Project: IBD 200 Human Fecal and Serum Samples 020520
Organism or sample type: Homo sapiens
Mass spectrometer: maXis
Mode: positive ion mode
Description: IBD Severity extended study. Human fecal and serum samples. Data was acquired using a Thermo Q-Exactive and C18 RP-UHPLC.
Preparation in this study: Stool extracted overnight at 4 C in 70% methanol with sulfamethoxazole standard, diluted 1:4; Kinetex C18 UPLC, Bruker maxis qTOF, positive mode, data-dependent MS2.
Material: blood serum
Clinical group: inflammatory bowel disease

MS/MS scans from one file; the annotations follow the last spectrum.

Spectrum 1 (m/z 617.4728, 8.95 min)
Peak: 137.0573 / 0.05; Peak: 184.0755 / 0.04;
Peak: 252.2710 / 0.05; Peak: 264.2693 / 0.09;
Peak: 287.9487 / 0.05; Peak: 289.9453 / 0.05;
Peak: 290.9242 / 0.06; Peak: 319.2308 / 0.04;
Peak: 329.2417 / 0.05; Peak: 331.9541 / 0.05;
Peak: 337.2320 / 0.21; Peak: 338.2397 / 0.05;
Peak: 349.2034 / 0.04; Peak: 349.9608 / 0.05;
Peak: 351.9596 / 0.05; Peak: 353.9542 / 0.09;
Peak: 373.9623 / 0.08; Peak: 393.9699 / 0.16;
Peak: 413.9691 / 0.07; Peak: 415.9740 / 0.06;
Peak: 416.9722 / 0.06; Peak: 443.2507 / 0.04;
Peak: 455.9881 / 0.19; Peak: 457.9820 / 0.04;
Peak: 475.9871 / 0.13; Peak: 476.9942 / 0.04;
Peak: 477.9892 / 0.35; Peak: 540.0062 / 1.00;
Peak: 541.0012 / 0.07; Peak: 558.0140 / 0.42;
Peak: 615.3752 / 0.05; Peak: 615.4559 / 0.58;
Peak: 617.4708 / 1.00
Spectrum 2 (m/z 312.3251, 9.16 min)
Peak: 81.0700 / 0.10 <C6H9+>; Peak: 83.0895 / 0.06;
Peak: 88.0754 / 0.31 <C4H10NO+>; Peak: 93.0709 / 0.08 <C7H9+>;
Peak: 95.0856 / 0.06 <C7H11+>; Peak: 102.0917 / 0.32 <C5H12NO+>;
Peak: 125.0965 / 0.05 <C8H13O+>; Peak: 130.1222 / 0.13 <C7H16NO+>;
Peak: 163.1490 / 0.05 <C12H19+>; Peak: 186.1883 / 0.05;
Peak: 228.2268 / 0.05; Peak: 312.3264 / 1.00 <C20H42NO+ (precursor)>
Spectrum 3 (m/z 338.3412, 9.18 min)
Peak: 69.0700 / 0.75 <C5H9+>; Peak: 70.0639 / 0.13;
Peak: 71.0874 / 0.22; Peak: 79.0535 / 0.45;
Peak: 81.0701 / 0.46 <C6H9+>; Peak: 82.0727 / 0.11;
Peak: 83.0857 / 1.00 <C6H11+>; Peak: 84.0913 / 0.12;
Peak: 85.1019 / 0.12 <C6H13+>; Peak: 86.0609 / 0.27 <C4H8NO+>;
Peak: 86.0963 / 0.15; Peak: 93.0707 / 0.28 <C7H9+>;
Peak: 95.0855 / 0.74 <C7H11+>; Peak: 97.0653 / 0.33 <C6H9O+>;
Peak: 97.1017 / 0.78 <C7H13+>; Peak: 98.1051 / 0.13;
Peak: 100.0755 / 0.20 <C5H10NO+>; Peak: 107.0854 / 0.44 <C8H11+>;
Peak: 109.1021 / 0.42 <C8H13+>; Peak: 111.0809 / 0.33 <C7H11O+>;
Peak: 111.1173 / 0.20 <C8H15+>; Peak: 114.0916 / 0.27 <C6H12NO+>;
Peak: 121.1018 / 0.46 <C9H13+>; Peak: 123.1160 / 0.18;
Peak: 124.9982 / 0.17; Peak: 125.0980 / 0.27 <C8H13O+>;
Peak: 128.1076 / 0.29 <C7H14NO+>; Peak: 135.1174 / 0.48 <C10H15+>;
Peak: 139.1124 / 0.13 <C9H15O+>; Peak: 149.1328 / 0.17 <C11H17+>;
Peak: 156.1382 / 0.11 <C9H18NO+>; Peak: 184.0745 / 0.33;
Peak: 236.2378 / 0.18; Peak: 296.3328 / 0.16;
Peak: 303.3026 / 0.18; Peak: 338.3364 / 0.11
Spectrum 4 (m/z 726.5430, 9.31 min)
Peak: 99.1236 / 0.02; Peak: 125.0019 / 0.02;
Peak: 133.0841 / 0.05; Peak: 177.1127 / 0.02;
Peak: 184.0731 / 1.00; Peak: 185.0759 / 0.05;
Peak: 203.1784 / 0.02; Peak: 337.2732 / 0.11 <C21H37O3+>;
Peak: 338.2792 / 0.04; Peak: 339.2861 / 0.08;
Peak: 340.2981 / 0.03; Peak: 361.2728 / 0.10;
Peak: 362.2816 / 0.02; Peak: 364.2623 / 0.04 <C18H39NO4P+>;
Peak: 390.2701 / 0.03; Peak: 392.2936 / 0.04;
Peak: 475.2874 / 0.03; Peak: 540.4669 / 0.03;
Peak: 541.4796 / 0.06; Peak: 542.4888 / 0.05;
Peak: 543.4890 / 0.02; Peak: 543.5146 / 0.02;
Peak: 545.4939 / 0.02; Peak: 585.5208 / 0.21;
Peak: 586.5227 / 0.07; Peak: 587.5407 / 0.04 <C39H71O3+>;
Peak: 664.4653 / 0.06; Peak: 666.4730 / 0.04;
Peak: 668.4918 / 0.03; Peak: 669.4880 / 0.02;
Peak: 686.4318 / 0.03; Peak: 723.5356 / 0.05;
Peak: 724.5412 / 0.03; Peak: 726.5496 / 0.02 <C41H77NO7P+ (precursor)>
Spectrum 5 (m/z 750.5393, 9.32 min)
Peak: 81.0707 / 0.02; Peak: 89.0593 / 0.05;
Peak: 95.0872 / 0.03; Peak: 107.0873 / 0.02;
Peak: 119.0854 / 0.02; Peak: 125.0015 / 0.03;
Peak: 133.0864 / 0.03; Peak: 151.0858 / 0.02;
Peak: 157.0986 / 0.02; Peak: 171.1136 / 0.02;
Peak: 184.0736 / 1.00; Peak: 185.0767 / 0.05;
Peak: 203.1824 / 0.02; Peak: 204.1838 / 0.03;
Peak: 307.3053 / 0.02; Peak: 330.2733 / 0.02;
Peak: 359.2545 / 0.16; Peak: 360.2597 / 0.02;
Peak: 360.3175 / 0.03; Peak: 361.2714 / 0.39;
Peak: 362.2761 / 0.06; Peak: 387.2942 / 0.05;
Peak: 388.2905 / 0.03; Peak: 390.2789 / 0.09;
Peak: 392.2922 / 0.05 <C20H43NO4P+>; Peak: 393.3018 / 0.02;
Peak: 413.2700 / 0.03; Peak: 484.2888 / 0.02;
Peak: 606.5451 / 0.02; Peak: 609.5214 / 0.04;
Peak: 611.5400 / 0.04; Peak: 613.5633 / 0.04;
Peak: 694.5026 / 0.03; Peak: 747.5850 / 0.06;
Peak: 748.5245 / 0.03; Peak: 748.5777 / 0.03
Spectrum 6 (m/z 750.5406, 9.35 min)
Peak: 81.0676 / 0.02; Peak: 83.0855 / 0.02;
Peak: 93.0721 / 0.03; Peak: 107.0877 / 0.02;
Peak: 115.1136 / 0.02; Peak: 121.1047 / 0.03;
Peak: 131.0845 / 0.03; Peak: 175.1457 / 0.03;
Peak: 184.0728 / 1.00; Peak: 185.0782 / 0.06;
Peak: 186.0789 / 0.05; Peak: 201.1624 / 0.03;
Peak: 203.1794 / 0.06 <C15H23+>; Peak: 285.2209 / 0.02;
Peak: 307.3030 / 0.04; Peak: 359.2558 / 0.24;
Peak: 360.2624 / 0.06; Peak: 361.2734 / 0.33 <C23H37O3+>;
Peak: 362.2788 / 0.06; Peak: 385.2687 / 0.03;
Peak: 390.2751 / 0.07; Peak: 392.2907 / 0.08;
Peak: 540.4736 / 0.03; Peak: 606.5407 / 0.03;
Peak: 607.5098 / 0.02; Peak: 609.5239 / 0.14;
Peak: 611.5404 / 0.05 <C41H71O3+>; Peak: 612.5438 / 0.03;
Peak: 613.5529 / 0.05; Peak: 614.5524 / 0.02;
Peak: 692.5142 / 0.02; Peak: 694.5105 / 0.04;
Peak: 705.4683 / 0.03; Peak: 747.5638 / 0.08;
Peak: 748.5170 / 0.03; Peak: 750.5437 / 0.06 <C43H77NO7P+ (precursor)>
Spectrum 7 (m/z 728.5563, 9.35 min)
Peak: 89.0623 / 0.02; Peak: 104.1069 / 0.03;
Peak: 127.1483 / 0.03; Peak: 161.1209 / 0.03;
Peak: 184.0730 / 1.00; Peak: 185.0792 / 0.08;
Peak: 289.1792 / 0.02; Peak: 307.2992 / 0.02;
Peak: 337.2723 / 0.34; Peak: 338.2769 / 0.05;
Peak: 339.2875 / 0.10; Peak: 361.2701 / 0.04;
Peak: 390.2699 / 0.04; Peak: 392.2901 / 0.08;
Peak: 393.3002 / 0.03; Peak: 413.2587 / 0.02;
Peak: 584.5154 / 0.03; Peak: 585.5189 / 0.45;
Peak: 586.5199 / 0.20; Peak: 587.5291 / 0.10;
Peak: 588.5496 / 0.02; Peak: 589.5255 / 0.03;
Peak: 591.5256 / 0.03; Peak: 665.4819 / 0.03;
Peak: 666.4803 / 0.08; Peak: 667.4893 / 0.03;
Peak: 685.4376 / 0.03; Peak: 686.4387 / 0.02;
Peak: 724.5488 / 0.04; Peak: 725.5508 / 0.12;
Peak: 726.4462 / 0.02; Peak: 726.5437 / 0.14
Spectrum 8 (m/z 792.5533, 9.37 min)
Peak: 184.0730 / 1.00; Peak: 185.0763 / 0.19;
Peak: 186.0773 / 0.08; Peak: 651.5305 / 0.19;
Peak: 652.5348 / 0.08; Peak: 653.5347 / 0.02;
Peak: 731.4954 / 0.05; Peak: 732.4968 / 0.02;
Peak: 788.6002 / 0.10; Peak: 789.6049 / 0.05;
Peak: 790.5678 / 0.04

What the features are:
1 (617.4728): Not annotated.
2 (312.3251): Ion C20H42NO+, likely [M+H]+ of C20H41NO; structure open.
Chance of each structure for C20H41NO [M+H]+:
  47% Icosanamide, CCCCCCCCCCCCCCCCCCCC(N)=O
  53% something else
3 (338.3412): Tentative: FA 22:1 amide (C22H43NO, [M+H]+).
4 (726.5430): Ion formula C41H77NO7P+; adduct and structure open.
5 (750.5393): Ion formula C43H77NO7P+; adduct and structure open.
6 (750.5406): Ion formula C43H77NO7P+; adduct and structure open. Likely class: Glycerophospholipids.
7 (728.5563): Ion formula C41H79NO7P+; adduct and structure open.
8 (792.5533): Ion formula C45H79NO8P+; adduct and structure open.
